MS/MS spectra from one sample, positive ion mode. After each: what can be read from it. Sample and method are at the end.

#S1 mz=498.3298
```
70.065(90) "C4H8N+"
86.096(100) "C5H12N+"
155.081(32) "C7H11N2O2+"
169.134(22) "C9H17N2O+"
183.150(75) "C10H19N2O+"
197.128(15) "C10H17N2O2+"
211.120(56) "C9H15N4O2+"
211.144(62) "C11H19N2O2+"
212.122(35)
229.130(27) "C9H17N4O3+"
230.133(14)
254.151(16)
268.167(17) "C13H22N3O3+"
480.306(17)
```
Likely formula C24H43N5O6 ([M+H]+, ion C24H44N5O6+). Class: Polypeptides. Retention time: 275 s.

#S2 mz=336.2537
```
70.065(13) "C4H8N+"
84.081(68) "C5H10N+"
85.084(22)
91.054(100) "C7H7+"
101.042(20)
102.045(10)
130.086(9) "C6H12NO2+"
131.090(7)
161.046(15)
162.049(15)
189.041(34)
190.044(38)
244.191(21) "C13H26NO3+ (loss of C7H8)"
336.254(30) "precursor"
```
Ion formula C20H34NO3+; adduct and structure open. Retention time: 276 s.

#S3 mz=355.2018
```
144.081(100) "C10H10N+"
212.128(31) "C11H18NO3+"
224.129(5) "C12H18NO3+"
355.202(22) "precursor"
```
[M+H]+ of Yohimbine (C21H26N2O3); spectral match. COC(=O)C1C(O)CCC2CN3CCc4c([nH]c5ccccc45)C3CC21. (Yohimbine alkaloids). Retention time: 277 s.

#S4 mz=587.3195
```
86.096(6) "C5H12N+"
120.081(10) "C8H10N+"
127.087(32) "C6H11N2O+"
155.082(19) "C7H11N2O2+"
183.149(58) "C10H19N2O+"
189.124(9) "C8H17N2O3+"
211.144(26) "C11H19N2O2+"
217.134(7) "C13H17N2O+"
284.140(10) "C16H18N3O2+"
286.177(100) "C13H24N3O4+"
302.150(6) "C16H20N3O3+"
371.208(4)
399.203(5) "C21H27N4O4+"
433.245(6) "C22H33N4O5+"
```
Likely formula C29H42N6O7 ([M+H]+, ion C29H43N6O7+). Class: Polypeptides. Retention time: 281 s.
Chance of each structure for C29H42N6O7 [M+H]+: CC(C)CC(NC(=O)C1CCCN1C(=O)C(Cc1ccccc1)NC(=O)C1CCCN1C(=O)CN)C(=O)NCC(=O)O (in silico) (0.13); CCC(C)C(NC(=O)C1CCCN1C(=O)C(Cc1ccccc1)NC(=O)C1CCCN1C(=O)CN)C(=O)NCC(=O)O (in silico) (0.06); something else (0.81)

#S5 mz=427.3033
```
82.065(7) "C5H8N+"
86.096(100) "C5H12N+"
98.084(6)
99.092(91) "C5H11N2+"
100.076(7) "C5H10NO+"
128.107(6) "C7H14NO+"
141.114(15) "C6H13N4+"
142.098(6) "C6H12N3O+"
167.154(4) "C10H19N2+"
195.149(11) "C11H19N2O+"
212.176(16) "C11H22N3O+"
367.270(18) "C19H35N4O3+ (loss of CH4N2O)"
409.292(45) "C20H37N6O3+ (loss of H2O)"
427.303(12) "precursor"
```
Putatively leupeptin (C20H38N6O4, [M+H]+): CC(=O)NC(CC(C)C)C(=O)NC(CC(C)C)C(=O)NC(C=O)CCCN=C(N)N Isomers are not excluded. Belongs to Organic acids and derivatives > Carboxylic acids and derivatives. Retention time: 283 s.

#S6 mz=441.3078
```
70.065(100) "C4H8N+"
72.081(23) "C4H10N+"
86.096(23) "C5H12N+"
98.060(4) "C5H8NO+"
169.134(70) "C9H17N2O+"
183.149(40) "C10H19N2O+"
197.129(38) "C10H17N2O2+"
211.144(28) "C11H19N2O2+"
231.171(9) "C11H23N2O3+"
245.186(8) "C12H25N2O3+"
310.213(11) "C16H28N3O3+"
328.224(14) "C16H30N3O4+"
342.239(5) "C17H32N3O4+ (loss of C5H9NO)"
441.308(8) "precursor"
```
Likely formula C22H40N4O5 ([M+H]+, ion C22H41N4O5+). Retention time: 286 s.

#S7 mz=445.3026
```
70.066(7) "C4H8N+"
86.097(100) "C5H12N+"
99.092(14) "C5H11N2+"
120.082(4)
167.083(15)
173.130(21)
183.114(4)
201.125(13) "C12H15N3+•"
245.189(11)
296.201(8) "C20H26NO+"
409.298(4)
427.307(4)
```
Likely formula C21H40N4O6 ([M+H]+, ion C21H41N4O6+). Retention time: 288 s.

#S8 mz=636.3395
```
86.096(6) "C5H12N+"
116.070(14) "C5H10NO2+"
120.080(12) "C8H10N+"
136.075(7) "C8H10NO+"
183.149(4) "C10H19N2O+"
233.129(100) "C13H17N2O2+"
233.165(15) "C14H21N2O+"
261.124(71) "C14H17N2O3+"
261.160(10) "C15H21N2O2+"
279.136(10) "C17H17N3O+•"
376.188(42)
408.191(4) "C23H26N3O4+"
```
Likely formula C34H45N5O7 ([M+H]+, ion C34H46N5O7+). Retention time: 288 s.
Chance of each structure for C34H45N5O7 [M+H]+: CC(C)CC(NC(=O)C(N)Cc1ccccc1)C(=O)N1CCCC1C(=O)NC(Cc1ccc(O)cc1)C(=O)N1CCCC1C(=O)O (in silico) (0.06); CCC(C)C(NC(=O)C(N)Cc1ccccc1)C(=O)N1CCCC1C(=O)NC(Cc1ccc(O)cc1)C(=O)N1CCCC1C(=O)O (in silico) (0.05); something else (0.89)

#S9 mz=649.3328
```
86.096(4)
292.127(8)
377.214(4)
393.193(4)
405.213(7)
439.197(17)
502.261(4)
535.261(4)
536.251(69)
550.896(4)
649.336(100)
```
Unassigned. Retention time: 290 s.

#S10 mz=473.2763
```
70.065(100) "C4H8N+"
98.060(15) "C5H8NO+"
120.081(31) "C8H10N+"
126.055(9) "C6H8NO2+"
167.118(4) "C9H15N2O+"
195.113(5) "C10H15N2O2+"
217.134(52) "C13H17N2O+"
229.155(55) "C11H21N2O3+"
245.129(21) "C14H17N2O2+"
263.139(5) "C14H19N2O3+"
279.171(17) "C15H23N2O3+"
360.192(6) "C19H26N3O4+"
376.224(14) "C20H30N3O4+ (loss of C5H7NO)"
473.276(20) "precursor"
```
Likely formula C25H36N4O5 ([M+H]+, ion C25H37N4O5+). Class: Polypeptides. Retention time: 291 s.
Chance of each structure for C25H36N4O5 [M+H]+: CCC(C)C(NC(=O)C1CCCN1C(=O)C(Cc1ccccc1)NC(=O)C1CCCN1)C(=O)O (in silico) (0.16); CC(C)CC(NC(=O)C1CCCN1C(=O)C(Cc1ccccc1)NC(=O)C1CCCN1)C(=O)O (in silico) (0.05); something else (0.79)

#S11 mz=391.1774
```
130.065(36) "C9H8N+ indolylmethyl (quinolinium)"
132.081(18) "C9H10N+"
144.081(13) "C10H10N+"
149.023(6) "C8H5O3+"
159.092(100) "C10H11N2+ tryptophan immonium"
170.060(27) "C11H8NO+"
188.071(9) "C11H10NO2+"
215.082(5) "C12H11N2O2+"
217.097(7) "C12H13N2O2+"
245.092(40) "C13H13N2O3+"
```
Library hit: H-trp-trp-oh; C22H22N4O3; [M+H]+; c12ccccc1c(CC(NC(=O)C(N)Cc1c[nH]c3ccccc13)C(=O)O)c[nH]2. Retention time: 291 s.

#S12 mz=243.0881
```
145.076(7) "C9H9N2+ (loss of C3H2N2O2)"
170.071(6) "C10H8N3+ (loss of C2H3NO2)"
172.087(100) "C10H10N3+ (loss of C2HNO2)"
190.097(5)
198.066(18) "C11H8N3O+ (loss of CH3NO)"
200.082(6) "C11H10N3O+ (loss of HNCO)"
216.077(43) "C11H10N3O2+ (loss of HCN)"
243.088(70) "precursor"
```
Level 2: lumichrome | C12H10N4O2 | [M+H]+ | Cc1cc2nc3nc(O)nc(O)c3nc2cc1C Isomers are not excluded. Class: Pteridines and derivatives. Retention time: 295 s.

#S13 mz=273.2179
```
57.070(25) "C4H9+"
84.081(100) "C5H10N+"
129.102(40) "C6H13N2O+"
130.086(34) "C6H12NO2+"
147.113(11) "C6H15N2O2+"
```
[M+H]+ of Lys-C8:0 (C14H28N2O3); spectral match. CCCCCCCC(=O)NC(CCCCN)C(=O)O. Retention time: 304 s.

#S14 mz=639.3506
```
84.081(26) "C5H10N+"
132.081(57) "C9H10N+"
139.087(4) "C7H11N2O+"
167.082(10) "C8H11N2O2+"
201.139(100) "C13H17N2+"
229.133(36) "C14H17N2O+"
229.156(17) "C11H21N2O3+"
257.129(75) "C15H17N2O2+"
298.177(6) "C14H24N3O4+"
349.223(4)
395.229(26) "C19H31N4O5+"
411.203(18) "C22H27N4O4+"
542.296(4) "C28H40N5O6+ (loss of C5H7NO)"
639.348(18) "precursor"
```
Likely formula C33H46N6O7 ([M+H]+, ion C33H47N6O7+). Retention time: 309 s.

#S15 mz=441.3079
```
86.096(82) "C5H12N+"
99.092(93) "C5H11N2+"
112.112(25) "C7H14N+"
141.114(15) "C6H13N4+"
169.134(87) "C9H17N2O+"
183.150(45) "C10H19N2O+"
197.129(100) "C10H17N2O2+"
211.145(13) "C11H19N2O2+"
212.176(18) "C11H22N3O+"
310.213(24) "C16H28N3O3+"
342.239(16) "C17H32N3O4+ (loss of C5H9NO)"
367.271(24) "C19H35N4O3+ (loss of C3H6O2)"
409.293(61)
441.310(13) "precursor"
```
Likely formula C22H40N4O5 ([M+H]+, ion C22H41N4O5+). Retention time: 310 s.

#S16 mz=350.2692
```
70.065(6) "C4H8N+"
83.906(4)
91.054(100) "C7H7+"
91.935(5)
158.166(5)
242.210(5)
258.207(22) "C14H28NO3+ (loss of C7H8)"
350.270(27) "precursor"
```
Ion formula C21H36NO3+; adduct and structure open. Retention time: 310 s.

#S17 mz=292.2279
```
58.065(33) "C3H8N+"
91.054(100) "C7H7+"
200.164(25) "C11H22NO2+ (loss of C7H8)"
292.227(19) "precursor"
```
Likely formula C18H30NO2 ([M]+, ion C18H30NO2+). Class: Benzene and substituted derivatives. Retention time: 310 s.
Chance of each structure for C18H30NO2 [M]+: C[N+](C)(CCCCCCCCC(=O)O)Cc1ccccc1 (in silico) (0.13); something else (0.87)

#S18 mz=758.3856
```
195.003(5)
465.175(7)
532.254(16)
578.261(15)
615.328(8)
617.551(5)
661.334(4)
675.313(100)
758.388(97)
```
No confident match or formula. Retention time: 314 s.

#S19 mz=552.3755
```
86.096(44) "C5H12N+"
98.060(25) "C5H8NO+"
126.055(14) "C6H8NO2+"
183.149(100) "C10H19N2O+"
195.113(5) "C10H15N2O2+"
211.144(79) "C11H19N2O2+"
245.187(12) "C12H25N2O3+"
308.197(17) "C16H26N3O3+"
326.209(5) "C16H28N3O4+"
342.239(39) "C17H32N3O4+"
393.287(5) "C21H37N4O3+"
421.281(9) "C22H37N4O4+"
439.291(99) "C22H39N4O5+"
552.374(9) "precursor"
```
Likely formula C28H49N5O6 ([M+H]+, ion C28H50N5O6+). Class: Polypeptides. Retention time: 318 s.

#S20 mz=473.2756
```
70.065(100) "C4H8N+"
86.096(6) "C5H12N+"
98.060(25) "C5H8NO+"
120.080(43) "C8H10N+"
126.055(13) "C6H8NO2+"
167.118(6) "C9H15N2O+"
195.113(7) "C10H15N2O2+"
217.134(62) "C13H17N2O+"
245.129(27) "C14H17N2O2+"
263.140(8) "C14H19N2O3+"
279.171(23) "C15H23N2O3+"
360.193(10) "C19H26N3O4+"
376.225(20)
473.276(24) "precursor"
```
Likely formula C25H36N4O5 ([M+H]+, ion C25H37N4O5+). Retention time: 319 s.
Chance of each structure for C25H36N4O5 [M+H]+: CC(C)CC(NC(=O)C(Cc1ccccc1)NC(=O)C1CCCN1C(=O)C1CCCN1)C(=O)O (in silico) (0.16); CCC(C)C(NC(=O)C(Cc1ccccc1)NC(=O)C1CCCN1C(=O)C1CCCN1)C(=O)O (in silico) (0.07); something else (0.77)

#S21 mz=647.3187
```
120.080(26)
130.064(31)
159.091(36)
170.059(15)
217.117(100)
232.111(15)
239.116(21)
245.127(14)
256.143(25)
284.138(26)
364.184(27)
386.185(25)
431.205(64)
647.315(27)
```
Not annotated. Retention time: 322 s.

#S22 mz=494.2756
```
70.065(25) "C4H8N+"
74.060(92) "C3H8NO+"
98.060(100) "C5H8NO+"
99.044(27) "C5H7O2+"
110.096(38) "C7H12N+"
128.107(90) "C7H14NO+"
145.101(19) "C11H13+"
154.086(27) "C8H12NO2+"
208.133(19) "C12H18NO2+"
226.144(22) "C12H20NO3+"
318.207(42) "C19H28NO3+"
378.228(20) "C21H32NO5+"
396.239(20) "C21H34NO6+ (loss of C5H6O2)"
476.264(72) "C26H38NO7+ (loss of H2O)"
```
Ion formula C26H40NO8+; adduct and structure open. Retention time: 338 s.

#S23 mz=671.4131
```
98.060(6) "C5H8NO+"
120.081(11) "C8H10N+"
126.055(4) "C6H8NO2+"
217.134(16) "C13H17N2O+"
245.129(13) "C14H17N2O2+"
279.171(10) "C15H23N2O3+"
342.182(5) "C19H24N3O3+"
360.192(8) "C19H26N3O4+"
376.224(18) "C20H30N3O4+"
473.276(100) "C25H37N4O5+"
```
Likely formula C35H54N6O7 ([M+H]+, ion C35H55N6O7+). Class: Polypeptides. Retention time: 338 s.
Chance of each structure for C35H54N6O7 [M+H]+: CC(C)CC(NC(=O)C(Cc1ccccc1)NC(=O)C1CCCN1C(=O)C1CCCN1C(=O)C(NC(=O)C(N)C(C)C)C(C)C)C(=O)O (0.47); CCC(C)C(NC(=O)C(Cc1ccccc1)NC(=O)C1CCCN1C(=O)C1CCCN1C(=O)C(NC(=O)C(N)C(C)C)C(C)C)C(=O)O (in silico) (0.03); something else (0.50)

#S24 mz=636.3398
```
86.096(5) "C5H12N+"
116.071(18) "C5H10NO2+"
120.081(13) "C8H10N+"
136.076(9) "C8H10NO+"
233.129(100) "C13H17N2O2+"
233.165(13) "C14H21N2O+"
261.124(69) "C14H17N2O3+"
261.159(6) "C15H21N2O2+"
279.135(12) "C14H19N2O4+"
376.187(46) "C19H26N3O5+"
```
Likely formula C34H45N5O7 ([M+H]+, ion C34H46N5O7+). Retention time: 341 s.
Chance of each structure for C34H45N5O7 [M+H]+: CCC(C)C(NC(=O)C(N)Cc1ccccc1)C(=O)N1CCCC1C(=O)NC(Cc1ccc(O)cc1)C(=O)N1CCCC1C(=O)O (in silico) (0.07); CC(C)CC(NC(=O)C(N)Cc1ccccc1)C(=O)N1CCCC1C(=O)NC(Cc1ccc(O)cc1)C(=O)N1CCCC1C(=O)O (in silico) (0.05); something else (0.88)

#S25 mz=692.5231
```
81.070(11) "C6H9+"
83.085(7) "C6H11+"
85.101(5) "C6H13+"
95.085(15) "C7H11+"
109.101(9) "C8H13+"
239.237(4) "C16H31O+"
282.280(5) "C18H36NO+"
313.274(5) "C19H37O3+"
551.503(100) "C35H67O4+"
```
PE 32:0, C37H74NO8P, [M+H]+; phosphatidylethanolamine by its class-specific fragments. Retention time: 341 s.

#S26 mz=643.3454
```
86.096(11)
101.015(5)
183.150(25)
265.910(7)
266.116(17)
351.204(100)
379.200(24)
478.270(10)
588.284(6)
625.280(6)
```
Unassigned. Retention time: 342 s.

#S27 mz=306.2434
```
58.065(35) "C3H8N+"
91.054(100) "C7H7+"
214.180(26) "C12H24NO2+ (loss of C7H8)"
306.243(22) "precursor"
```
Likely formula C19H32NO2 ([M]+, ion C19H32NO2+). Class: Benzene and substituted derivatives. Retention time: 348 s.
Chance of each structure for C19H32NO2 [M]+: C[N+](C)(CCCCCCCCCC(=O)O)Cc1ccccc1 (in silico) (0.21); something else (0.79)

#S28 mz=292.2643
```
58.065(33) "C3H8N+"
91.054(100) "C7H7+"
166.062(9)
200.201(24) "C12H26NO+ (loss of C7H8)"
292.265(21) "precursor"
```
Likely formula C19H34NO ([M]+, ion C19H34NO+). Class: Benzene and substituted derivatives. Retention time: 354 s.
Chance of each structure for C19H34NO [M]+: C[N+](C)(CCCCCCCCCCO)Cc1ccccc1 (in silico) (0.22); something else (0.78)

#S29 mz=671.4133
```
98.060(6) "C5H8NO+"
120.081(11) "C8H10N+"
126.055(5) "C6H8NO2+"
217.134(15) "C13H17N2O+"
245.129(11) "C14H17N2O2+"
279.171(10) "C15H23N2O3+"
342.182(5) "C19H24N3O3+"
360.192(8) "C19H26N3O4+"
376.224(18) "C20H30N3O4+"
473.275(100) "C25H37N4O5+"
```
Likely formula C35H54N6O7 ([M+H]+, ion C35H55N6O7+). Class: Polypeptides. Retention time: 366 s.
Chance of each structure for C35H54N6O7 [M+H]+: CC(C)CC(NC(=O)C(Cc1ccccc1)NC(=O)C1CCCN1C(=O)C1CCCN1C(=O)C(NC(=O)C(N)C(C)C)C(C)C)C(=O)O (0.47); CCC(C)C(NC(=O)C(Cc1ccccc1)NC(=O)C1CCCN1C(=O)C1CCCN1C(=O)C(NC(=O)C(N)C(C)C)C(C)C)C(=O)O (in silico) (0.03); something else (0.50)

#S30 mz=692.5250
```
81.070(10) "C6H9+"
83.085(6) "C6H11+"
86.060(6) "C4H8NO+"
95.086(14) "C7H11+"
97.101(5) "C7H13+"
109.101(8) "C8H13+"
136.076(4) "C8H10NO+"
159.092(6)
210.148(5) "C12H20NO2+"
282.282(5)
311.197(13) "C14H32O5P+"
313.274(5) "C19H37O3+"
410.266(7) "C19H41NO6P+"
551.503(100) "C35H67O4+"
```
Fragments are those of a phosphatidylethanolamine. Mass fits PE 32:0, C37H74NO8P, as [M+H]+. Only the total of carbons and double bonds is known. Retention time: 367 s.

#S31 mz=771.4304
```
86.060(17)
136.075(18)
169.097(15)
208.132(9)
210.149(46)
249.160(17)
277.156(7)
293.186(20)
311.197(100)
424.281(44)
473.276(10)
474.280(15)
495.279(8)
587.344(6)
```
No confident match or formula. Retention time: 372 s.

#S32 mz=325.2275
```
84.081(18) "C5H10N+"
86.096(100) "C5H12N+"
91.054(69) "C7H7+ benzyl/tropylium"
233.165(26) "C14H21N2O+ (loss of C7H8)"
325.228(6) "precursor"
```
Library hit: Denatonium; C21H29N2O; [M]+; CC[N+](CC)(CC(=O)Nc1c(C)cccc1C)Cc1ccccc1. Stereochemistry is not determined. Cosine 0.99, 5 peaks. Retention time: 378 s.

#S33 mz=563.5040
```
81.070(65) "C6H9+"
83.085(45) "C6H11+"
85.101(13) "C6H13+"
95.085(82) "C7H11+"
97.101(30) "C7H13+"
107.086(9) "C8H11+"
109.101(34) "C8H13+"
121.101(19) "C9H13+"
123.117(15) "C9H15+"
135.117(19) "C10H15+"
137.133(10) "C10H17+"
149.132(11) "C11H17+"
296.177(12)
563.506(100) "precursor"
```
Likely formula C36H68O5 ([M+H-H2O]+, ion C36H67O4+). Class: Glycerolipids. Retention time: 380 s.

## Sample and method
Sample origin: Burkholderia
Acquired on: Orbitrap ID-X
Method: Orbitrap ID-X LC-MS/MS
Extract: butanol
Medium: M20
Project: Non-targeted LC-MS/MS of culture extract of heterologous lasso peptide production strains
